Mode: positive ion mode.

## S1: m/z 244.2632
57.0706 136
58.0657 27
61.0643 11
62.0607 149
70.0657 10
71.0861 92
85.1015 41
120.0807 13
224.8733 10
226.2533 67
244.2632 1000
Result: Likely formula C15H33NO ([M+H]+, ion C15H34NO+). Eluted at 309 s.
Peak formulas, by exact mass: 57.0706: C4H9+; 58.0657: C3H8N+; 61.0643: C3H9O+; 62.0607: C2H8NO+; 70.0657: C4H8N+; 71.0861: C5H11+; 85.1015: C6H13+; 226.2533: C15H32N+; 244.2632: C15H34NO+ precursor
Possible structures for C15H33NO [M+H]+ (probability): 0.15 2-(tridecan-2-ylamino)ethanol, CCCCCCCCCCCC(C)NCCO; 0.85 none of these

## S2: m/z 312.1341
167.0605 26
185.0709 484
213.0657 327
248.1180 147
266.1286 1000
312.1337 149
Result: Likely formula C17H17N3O3 ([M+H]+, ion C17H18N3O3+). Eluted at 305 s.
Peak formulas, by exact mass: 185.0709: C11H9N2O+; 213.0657: C12H9N2O2+; 248.1180: C16H14N3+; 266.1286: C16H16N3O+; 312.1337: C17H18N3O3+ precursor
Possible structures for C17H17N3O3 [M+H]+ (probability): 0.31 CC(C)C(NC(=O)c1cc2c(cn1)[nH]c1ccccc12)C(=O)O; 0.09 CC(C)C(NC(=O)c1nccc2c1[nH]c1ccccc12)C(=O)O (in silico); 0.60 none of these

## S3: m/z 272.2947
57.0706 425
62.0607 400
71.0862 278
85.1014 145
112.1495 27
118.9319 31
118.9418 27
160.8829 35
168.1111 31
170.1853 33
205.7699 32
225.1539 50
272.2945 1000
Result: Likely formula C17H37NO ([M+H]+, ion C17H38NO+). Eluted at 326 s.
Peak formulas, by exact mass: 57.0706: C4H9+; 62.0607: C2H8NO+; 71.0862: C5H11+; 85.1014: C6H13+; 272.2945: C17H38NO+ precursor
Possible structures for C17H37NO [M+H]+ (probability): 0.12 CCCCCCCCCCCCCC(C)NCCO (in silico); 0.10 2-pentadecoxyethanamine, CCCCCCCCCCCCCCCOCCN; 0.78 none of these

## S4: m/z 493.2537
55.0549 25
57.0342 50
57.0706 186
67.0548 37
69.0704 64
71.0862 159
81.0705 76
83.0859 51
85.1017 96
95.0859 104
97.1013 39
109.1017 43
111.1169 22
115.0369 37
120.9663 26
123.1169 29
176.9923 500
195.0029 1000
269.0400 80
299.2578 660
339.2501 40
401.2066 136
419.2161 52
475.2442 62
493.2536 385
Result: [M+Na]+ of LPG 15:0, C21H43O9P. Eluted at 326 s.
Peak formulas, by exact mass: 57.0342: C3H5O+; 57.0706: C4H9+; 69.0704: C5H9+; 71.0862: C5H11+; 81.0705: C6H9+; 83.0859: C6H11+; 85.1017: C6H13+; 95.0859: C7H11+; 109.1017: C8H13+; 176.9923: C3H7NaO5P+; 195.0029: C3H9NaO6P+; 269.0400: C6H15NaO8P+; 299.2578: C18H35O3+; 339.2501: C18H36NaO4+; 401.2066: C18H35NaO6P+; 419.2161: C18H37NaO7P+; 475.2442: C21H41NaO8P+; 493.2536: C21H43NaO9P+ precursor

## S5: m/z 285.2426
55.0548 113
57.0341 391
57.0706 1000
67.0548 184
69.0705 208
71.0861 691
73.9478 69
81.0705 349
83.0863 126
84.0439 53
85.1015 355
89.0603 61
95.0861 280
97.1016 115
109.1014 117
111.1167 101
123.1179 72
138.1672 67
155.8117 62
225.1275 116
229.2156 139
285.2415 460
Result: MG 14:0, C17H34O4, [M+H-H2O]+ (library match). Compound class: monoacylglycerol. Eluted at 311 s.
Peak formulas, by exact mass: 55.0548: C4H7+; 57.0341: C3H5O+; 57.0706: C4H9+; 67.0548: C5H7+; 69.0705: C5H9+; 71.0861: C5H11+; 81.0705: C6H9+; 83.0863: C6H11+; 85.1015: C6H13+; 95.0861: C7H11+; 97.1016: C7H13+; 109.1014: C8H13+; 111.1167: C8H15+; 123.1179: C9H15+; 229.2156: C14H29O2+; 285.2415: C17H33O3+ precursor

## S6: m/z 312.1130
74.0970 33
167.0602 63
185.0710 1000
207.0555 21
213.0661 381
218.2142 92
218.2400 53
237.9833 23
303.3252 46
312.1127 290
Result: Likely formula C20H13N3O ([M+H]+, ion C20H14N3O+). Eluted at 320 s.
Peak formulas, by exact mass: 167.0602: C11H7N2+; 185.0710: C11H9N2O+; 312.1127: C20H14N3O+ precursor
Possible structures for C20H13N3O [M+H]+ (probability): 0.16 (1H-Indol-3-yl)(9H-pyrido[3,4-b]indol-1-yl)methanone, O=C(c1c[nH]c2ccccc12)c1nccc2c1[nH]c1ccccc12; 0.10 Marinoquinoline F, O=C(c1c[nH]c2ccccc12)c1nc2ccccc2c2cc[nH]c12; 0.74 none of these

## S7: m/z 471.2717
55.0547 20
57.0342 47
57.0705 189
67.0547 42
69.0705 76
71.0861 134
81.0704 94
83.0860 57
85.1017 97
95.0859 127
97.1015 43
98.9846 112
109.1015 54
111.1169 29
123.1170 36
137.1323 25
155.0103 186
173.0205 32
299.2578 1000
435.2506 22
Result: [M+H]+ of LPG 15:0, C21H43O9P. Eluted at 327 s.
Peak formulas, by exact mass: 57.0342: C3H5O+; 57.0705: C4H9+; 67.0547: C5H7+; 69.0705: C5H9+; 71.0861: C5H11+; 81.0704: C6H9+; 83.0860: C6H11+; 85.1017: C6H13+; 95.0859: C7H11+; 97.1015: C7H13+; 98.9846: H4O4P+; 109.1015: C8H13+; 155.0103: C3H8O5P+; 299.2578: C18H35O3+

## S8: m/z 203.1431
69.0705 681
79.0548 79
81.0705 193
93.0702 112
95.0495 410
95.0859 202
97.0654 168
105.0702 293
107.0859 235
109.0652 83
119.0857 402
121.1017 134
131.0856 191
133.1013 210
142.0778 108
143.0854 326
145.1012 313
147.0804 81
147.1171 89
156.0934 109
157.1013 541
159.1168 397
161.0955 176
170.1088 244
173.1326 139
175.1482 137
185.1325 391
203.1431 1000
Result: The ion is C14H19O+. Eluted at 326 s.
Peak formulas, by exact mass: 69.0705: C5H9+; 79.0548: C6H7+; 81.0705: C6H9+; 93.0702: C7H9+; 95.0495: C6H7O+; 95.0859: C7H11+; 97.0654: C6H9O+; 105.0702: C8H9+; 107.0859: C8H11+; 109.0652: C7H9O+; 119.0857: C9H11+; 121.1017: C9H13+; 131.0856: C10H11+; 133.1013: C10H13+; 142.0778: C11H10+•; 143.0854: C11H11+; 145.1012: C11H13+; 147.0804: C10H11O+; 147.1171: C11H15+; 156.0934: C12H12+•; 157.1013: C12H13+; 159.1168: C12H15+; 161.0955: C11H13O+; 170.1088: C13H14+•; 173.1326: C13H17+; 175.1482: C13H19+; 185.1325: C14H17+; 203.1431: C14H19O+ precursor

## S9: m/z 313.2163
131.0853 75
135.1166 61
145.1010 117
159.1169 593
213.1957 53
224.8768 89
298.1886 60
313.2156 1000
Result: The ion is C21H29O2+. Eluted at 312 s.
Peak formulas, by exact mass: 131.0853: C10H11+; 135.1166: C10H15+; 145.1010: C11H13+; 159.1169: C12H15+; 313.2156: C21H29O2+ precursor

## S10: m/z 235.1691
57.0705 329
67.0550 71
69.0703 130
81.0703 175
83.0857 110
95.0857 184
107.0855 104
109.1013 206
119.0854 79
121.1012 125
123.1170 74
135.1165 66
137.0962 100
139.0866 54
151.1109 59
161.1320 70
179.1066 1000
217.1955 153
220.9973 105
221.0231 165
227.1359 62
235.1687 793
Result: Likely formula C15H22O2 ([M+H]+, ion C15H23O2+). Eluted at 330 s.
Peak formulas, by exact mass: 57.0705: C4H9+; 67.0550: C5H7+; 69.0703: C5H9+; 81.0703: C6H9+; 83.0857: C6H11+; 95.0857: C7H11+; 107.0855: C8H11+; 109.1013: C8H13+; 119.0854: C9H11+; 121.1012: C9H13+; 123.1170: C9H15+; 135.1165: C10H15+; 137.0962: C9H13O+; 161.1320: C12H17+; 179.1066: C11H15O2+; 235.1687: C15H23O2+ precursor
Possible structures for C15H22O2 [M+H]+ (probability): 0.22 3,5-Ditert-butyl-4-hydroxybenzaldehyde, CC(C)(C)c1cc(C=O)cc(C(C)(C)C)c1O; 0.13 3,5-Di-tert-butylsalicylaldehyde, CC(C)(C)c1cc(C=O)c(O)c(C(C)(C)C)c1; 0.04 3,5-Di-tert-butylbenzoic acid, CC(C)(C)c1cc(C(=O)O)cc(C(C)(C)C)c1; 0.61 none of these

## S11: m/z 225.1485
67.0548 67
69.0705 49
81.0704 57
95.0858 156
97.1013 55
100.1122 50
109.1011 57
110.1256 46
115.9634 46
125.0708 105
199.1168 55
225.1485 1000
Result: The ion is C13H21O3+. Eluted at 319 s.
Peak formulas, by exact mass: 67.0548: C5H7+; 69.0705: C5H9+; 81.0704: C6H9+; 95.0858: C7H11+; 97.1013: C7H13+; 109.1011: C8H13+; 225.1485: C13H21O3+ precursor
Possible structures for C13H20O3 [M+H]+ (probability): 0.16 3,7-dimethylocta-1,6-dien-3-yl 3-oxopropanoate, C=CC(C)(CCC=C(C)C)OC(=O)CC=O; 0.08 3,7-dimethylocta-1,6-dien-3-yl 2-oxopropanoate, C=CC(C)(CCC=C(C)C)OC(=O)C(C)=O; 0.76 none of these

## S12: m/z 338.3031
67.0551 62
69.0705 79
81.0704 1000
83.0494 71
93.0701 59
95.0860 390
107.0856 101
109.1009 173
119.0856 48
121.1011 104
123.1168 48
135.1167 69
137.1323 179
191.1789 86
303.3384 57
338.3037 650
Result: The ion is C19H41NNaO2+. Another ion of the same compound would help confirm this. Eluted at 323 s.
Peak formulas, by exact mass: 67.0551: C5H7+; 69.0705: C5H9+; 81.0704: C6H9+; 83.0494: C5H7O+; 93.0701: C7H9+; 95.0860: C7H11+; 107.0856: C8H11+; 109.1009: C8H13+; 121.1011: C9H13+; 123.1168: C9H15+; 135.1167: C10H15+; 137.1323: C10H17+; 338.3037: C19H41NNaO2+ precursor

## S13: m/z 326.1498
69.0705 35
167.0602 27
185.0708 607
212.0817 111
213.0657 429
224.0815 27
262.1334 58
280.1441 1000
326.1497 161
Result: Likely formula C18H19N3O3 ([M+H]+, ion C18H20N3O3+). Eluted at 322 s.
Peak formulas, by exact mass: 185.0708: C11H9N2O+; 212.0817: C12H10N3O+; 213.0657: C12H9N2O2+; 262.1334: C17H16N3+; 280.1441: C17H18N3O+; 326.1497: C18H20N3O3+ precursor
Possible structures for C18H19N3O3 [M+H]+ (probability): 0.05 CCC(C)C(NC(=O)c1cc2c(cn1)[nH]c1ccccc12)C(=O)O; 0.04 CC(C)CC(NC(=O)c1nccc2c1[nH]c1ccccc12)C(=O)O (in silico); 0.03 CC(C)CC(NC(=O)c1cc2c(cn1)[nH]c1ccccc12)C(=O)O; 0.88 none of these

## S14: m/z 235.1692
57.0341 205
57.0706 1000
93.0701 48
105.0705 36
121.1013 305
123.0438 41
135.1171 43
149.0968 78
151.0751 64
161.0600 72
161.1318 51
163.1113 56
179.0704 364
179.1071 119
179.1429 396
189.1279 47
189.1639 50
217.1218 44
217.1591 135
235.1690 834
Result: Likely formula C15H22O2 ([M+H]+, ion C15H23O2+). Eluted at 305 s.
Peak formulas, by exact mass: 57.0341: C3H5O+; 57.0706: C4H9+; 93.0701: C7H9+; 121.1013: C9H13+; 123.0438: C7H7O2+; 135.1171: C10H15+; 149.0968: C10H13O+; 151.0751: C9H11O2+; 161.1318: C12H17+; 163.1113: C11H15O+; 179.1071: C11H15O2+; 179.1429: C12H19O+; 189.1279: C13H17O+; 189.1639: C14H21+; 217.1591: C15H21O+; 235.1690: C15H23O2+ precursor

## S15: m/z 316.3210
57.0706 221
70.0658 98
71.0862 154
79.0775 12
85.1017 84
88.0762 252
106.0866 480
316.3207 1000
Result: The ion is C19H42NO2+. Eluted at 324 s.
Peak formulas, by exact mass: 57.0706: C4H9+; 71.0862: C5H11+; 85.1017: C6H13+; 316.3207: C19H42NO2+ precursor

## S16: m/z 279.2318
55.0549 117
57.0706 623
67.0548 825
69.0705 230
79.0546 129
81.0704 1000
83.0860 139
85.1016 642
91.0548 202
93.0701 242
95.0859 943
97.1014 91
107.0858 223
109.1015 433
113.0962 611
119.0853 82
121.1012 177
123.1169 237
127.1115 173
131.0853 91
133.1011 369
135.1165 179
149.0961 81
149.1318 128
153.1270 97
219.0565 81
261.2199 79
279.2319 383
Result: The ion is C18H31O2+. Eluted at 327 s.
Peak formulas, by exact mass: 55.0549: C4H7+; 57.0706: C4H9+; 67.0548: C5H7+; 69.0705: C5H9+; 79.0546: C6H7+; 81.0704: C6H9+; 83.0860: C6H11+; 85.1016: C6H13+; 91.0548: C7H7+; 93.0701: C7H9+; 95.0859: C7H11+; 97.1014: C7H13+; 107.0858: C8H11+; 109.1015: C8H13+; 113.0962: C7H13O+; 119.0853: C9H11+; 121.1012: C9H13+; 123.1169: C9H15+; 127.1115: C8H15O+; 131.0853: C10H11+; 133.1011: C10H13+; 135.1165: C10H15+; 149.0961: C10H13O+; 149.1318: C11H17+; 153.1270: C10H17O+; 279.2319: C18H31O2+ precursor

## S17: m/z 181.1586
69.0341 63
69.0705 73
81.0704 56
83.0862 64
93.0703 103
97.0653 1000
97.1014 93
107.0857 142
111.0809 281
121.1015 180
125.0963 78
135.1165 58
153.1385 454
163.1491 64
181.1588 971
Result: The ion is C12H21O+. Likely class: Organooxygen compounds. Eluted at 311 s.
Peak formulas, by exact mass: 69.0341: C4H5O+; 69.0705: C5H9+; 81.0704: C6H9+; 83.0862: C6H11+; 93.0703: C7H9+; 97.0653: C6H9O+; 97.1014: C7H13+; 107.0857: C8H11+; 111.0809: C7H11O+; 121.1015: C9H13+; 125.0963: C8H13O+; 135.1165: C10H15+; 163.1491: C12H19+; 181.1588: C12H21O+ precursor

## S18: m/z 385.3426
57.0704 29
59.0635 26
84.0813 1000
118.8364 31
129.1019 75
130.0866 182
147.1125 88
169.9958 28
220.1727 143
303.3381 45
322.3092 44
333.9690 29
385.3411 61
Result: [M+H]+, C22H44N2O3, CCCCCCCCCCCCCCCC(=O)NC(CCCCN)C(=O)O, Lys-C16:0 [level 2] Chain, branch and double-bond positions are not determined. Eluted at 330 s.
Peak formulas, by exact mass: 57.0704: C4H9+; 84.0813: C5H10N+; 129.1019: C6H13N2O+; 130.0866: C6H12NO2+; 147.1125: C6H15N2O2+; 385.3411: C22H45N2O3+ precursor

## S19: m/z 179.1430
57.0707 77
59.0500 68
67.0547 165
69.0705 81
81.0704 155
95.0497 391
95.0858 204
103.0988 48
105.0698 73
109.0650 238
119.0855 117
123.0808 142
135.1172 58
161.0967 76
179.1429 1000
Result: The ion is C12H19O+. Eluted at 304 s.
Peak formulas, by exact mass: 57.0707: C4H9+; 59.0500: C3H7O+; 67.0547: C5H7+; 69.0705: C5H9+; 81.0704: C6H9+; 95.0497: C6H7O+; 95.0858: C7H11+; 105.0698: C8H9+; 109.0650: C7H9O+; 119.0855: C9H11+; 123.0808: C8H11O+; 135.1172: C10H15+; 179.1429: C12H19O+ precursor

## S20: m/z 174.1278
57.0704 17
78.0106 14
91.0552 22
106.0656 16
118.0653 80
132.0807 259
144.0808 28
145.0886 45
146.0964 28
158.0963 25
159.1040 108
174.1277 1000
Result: [M+H]+, C12H15N, c1ccc2c(c1)NC(C)(C)C=C2C, 2,2,4-Trimethyl-1,2-dihydroquinoline [level 2]. Eluted at 330 s.
Peak formulas, by exact mass: 118.0653: C8H8N+; 132.0807: C9H10N+; 144.0808: C10H10N+; 145.0886: C10H11N+•; 158.0963: C11H12N+; 159.1040: C11H13N+•; 174.1277: C12H16N+ precursor

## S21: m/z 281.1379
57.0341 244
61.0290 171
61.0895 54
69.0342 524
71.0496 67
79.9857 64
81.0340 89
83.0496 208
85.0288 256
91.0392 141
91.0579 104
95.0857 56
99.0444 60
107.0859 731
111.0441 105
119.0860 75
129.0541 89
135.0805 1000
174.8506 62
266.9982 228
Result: The ion is C15H21O5+. Eluted at 316 s.
Peak formulas, by exact mass: 57.0341: C3H5O+; 61.0290: C2H5O2+; 69.0342: C4H5O+; 71.0496: C4H7O+; 81.0340: C5H5O+; 83.0496: C5H7O+; 85.0288: C4H5O2+; 91.0392: C3H7O3+; 95.0857: C7H11+; 99.0444: C5H7O2+; 107.0859: C8H11+; 111.0441: C6H7O2+; 119.0860: C9H11+; 129.0541: C6H9O3+; 135.0805: C9H11O+
Possible structures for C15H22O6 [M+H-H2O]+ (probability): 0.27 Cc1ccc(C2OC(CO)C(O)C(C(O)CO)O2)cc1C; 0.09 Cc1ccc(C2OCC(O)C(C(O)C(O)CO)O2)cc1C; 0.07 Cc1ccc(C2OCC(O)C(C(O)C(O)CO)O2)c(C)c1; 0.57 none of these

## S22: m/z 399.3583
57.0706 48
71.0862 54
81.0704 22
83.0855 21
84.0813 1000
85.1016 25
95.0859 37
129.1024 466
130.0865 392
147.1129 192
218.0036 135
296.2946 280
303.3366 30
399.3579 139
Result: Putatively Lys-C17:0 (C23H46N2O3, [M+H]+): CCCCCCCCCCCCCCCCC(=O)NC(CCCCN)C(=O)O Chain, branch and double-bond positions are not determined. Eluted at 335 s.
Peak formulas, by exact mass: 81.0704: C6H9+; 83.0855: C6H11+; 84.0813: C5H10N+; 85.1016: C6H13+; 95.0859: C7H11+; 129.1024: C6H13N2O+; 130.0865: C6H12NO2+; 147.1129: C6H15N2O2+; 296.2946: C19H38NO+; 399.3579: C23H47N2O3+ precursor

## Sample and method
Organism: Bacillus subtilis
Instrument: Q Exactive HF
Preparation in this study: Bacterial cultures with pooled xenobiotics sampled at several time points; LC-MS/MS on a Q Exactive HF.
Method: Q Exactive HF
Time: time point 9
Data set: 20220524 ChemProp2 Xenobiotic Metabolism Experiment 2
